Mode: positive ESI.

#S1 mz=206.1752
[202.9408,12];[184.9696,33];[174.9858,8];[172.8554,7];[153.0548,17];[143.1068,100] "C8H15O2+ (loss of C2H9NO)";[143.0705,7];[125.0962,34] "C8H13O+ (loss of C2H11NO2)";[125.0599,23];[116.0529,15];[111.0443,8];[107.8754,7];[107.0856,16] "C8H11+ (loss of C2H13NO3)";[95.0272,7];[87.0970,6];[84.9598,15];[71.0494,8] "C4H7O+ (loss of C6H17NO2)";[63.9540,7];[62.0830,6]
Assignment: C10H24NO3+; most likely C10H20O3 as [M+NH4]+. No structure assigned. (p = 0.93). Retention time: 57 s.

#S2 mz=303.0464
[303.0468,22] "C11H15N2O4S2+ (precursor)";[258.0436,4];[257.0410,34] "C10H13N2O2S2+ (loss of CH2O2)";[215.9949,3];[215.0027,6];[213.9993,62] "C8H8NO2S2+ (loss of C3H7NO2)";[185.1652,10];[185.0463,8];[184.0429,100] "C8H10NO2S+ (loss of C3H5NO2S)";[182.0269,12] "C8H8NO2S+ (loss of C3H7NO2S)";[173.9846,5] "C5H4NO4S+ (loss of C6H11NS)";[172.9922,5];[171.9885,69] "C6H6NOS2+ (loss of C5H9NO3)";[152.0706,4];[151.0627,10] "C8H9NO2+•";[145.0974,4];[142.0322,6] "C6H8NOS+ (loss of C5H7NO3S)";[140.0167,48] "C6H6NOS+ (loss of C5H9NO3S)";[132.1020,4];[122.0271,5] "C3H8NO2S+ (loss of C8H7NO2S)";[120.0115,12] "C3H6NO2S+ (loss of C8H9NO2S)";[116.0707,5] "C5H10NO2+ (loss of C6H5NO2S2)";[109.0523,5];[107.0491,3];[90.9766,4];[86.0965,29] "C5H12N+";[74.0061,5] "C2H4NS+";[72.0810,4] "C4H10N+"
Assignment: C11H15N2O4S2+; most likely C11H14N2O4S2 as [M+H]+. No structure assigned. (p = 0.97). Retention time: 56 s.
Possible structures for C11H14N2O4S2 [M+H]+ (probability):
- CC(=O)Nc1ccc(O)c(SSCC(N)C(=O)O)c1 (in silico) 19%
- CC(=O)Nc1ccc(O)cc1SSCC(N)C(=O)O (in silico) 3%
- not listed 78%

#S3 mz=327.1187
[310.0916,5] "C14H16NO7+ (loss of NH3)";[292.0822,4];[264.8731,4];[262.1071,3];[246.0758,5] "C13H12NO4+ (loss of CH7NO3)";[205.0698,4];[204.0656,25] "C11H10NO3+ (loss of C3H9NO4)";[195.0851,9];[194.0815,100] "C10H12NO3+ (loss of C4H7NO4)";[186.0556,4];[182.0273,4];[152.0707,22] "C8H10NO2+ (loss of C6H9NO5)";[141.0185,4];[140.0166,14];[136.0760,27] "C8H10NO+ (loss of C6H9NO6)";[135.0682,4];[134.0601,8] "C8H8NO+ (loss of C6H11NO6)";[132.0812,3];[130.0500,4];[120.0810,6] "C8H10N+";[117.0183,5] "C4H5O4+";[115.0754,4] "C6H11O2+";[113.0238,3];[94.0651,3];[93.0573,5];[72.0811,3];[71.0130,19] "C3H3O2+";[69.0702,4]
Assignment: Ion formula probably C14H19N2O7+. (p = 0.82). Retention time: 51 s.

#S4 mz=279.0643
[263.0409,4];[262.1285,4];[262.0378,47] "C9H12NO6S+ (loss of NH3)";[183.0849,10];[182.0814,100] "C9H12NO3+ (loss of H3NO3S)";[167.0579,2];[150.0549,4];[149.0233,3];[140.0707,5] "C7H10NO2+ (loss of C2H5NO4S)";[136.0759,3];[120.0809,5] "C8H10N+ (loss of CH5NO6S)";[116.0707,3];[108.0444,29] "C6H6NO+ (loss of C3H9NO5S)"
Assignment: C9H15N2O6S+; most likely C9H11NO6S as [M+NH4]+. No structure assigned. (p = 0.97). Retention time: 48 s.
Possible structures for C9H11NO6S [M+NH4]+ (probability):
- (4-acetamido-2-methoxyphenyl) hydrogen sulfate, COc1cc(NC(C)=O)ccc1OS(=O)(=O)O 21%
- COc1ccc(NC(C)=O)cc1OS(=O)(=O)O (in silico) 9%
- 2-methoxyacetaminophen sulfate, COc1cc(OS(=O)(=O)O)ccc1NC(C)=O 4%
- not listed 66%

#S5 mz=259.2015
[259.2014,12] "C13H27N2O3+ (precursor)";[242.1746,5] "C13H24NO3+ (loss of NH3)";[242.1499,2];[145.0973,3];[143.1067,7] "C8H15O2+ (loss of C5H12N2O)";[132.1021,2];[129.0740,4];[128.0707,36] "C6H10NO2+ (loss of C7H17NO)";[125.0962,3];[98.0600,6] "C5H8NO+ (loss of C8H19NO2)";[86.0964,5] "C5H12N+ (loss of C8H15NO3)";[73.0843,4];[72.0810,100] "C4H10N+ (loss of C9H17NO3)";[70.0654,3]
Assignment: C13H27N2O3+; most likely C13H26N2O3 as [M+H]+. No structure assigned. (p = 0.96). Retention time: 54 s.
Possible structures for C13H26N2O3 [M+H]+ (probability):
- NCCCCNC(=O)CCCCCCCC(=O)O (in silico) 15%
- not listed 85%
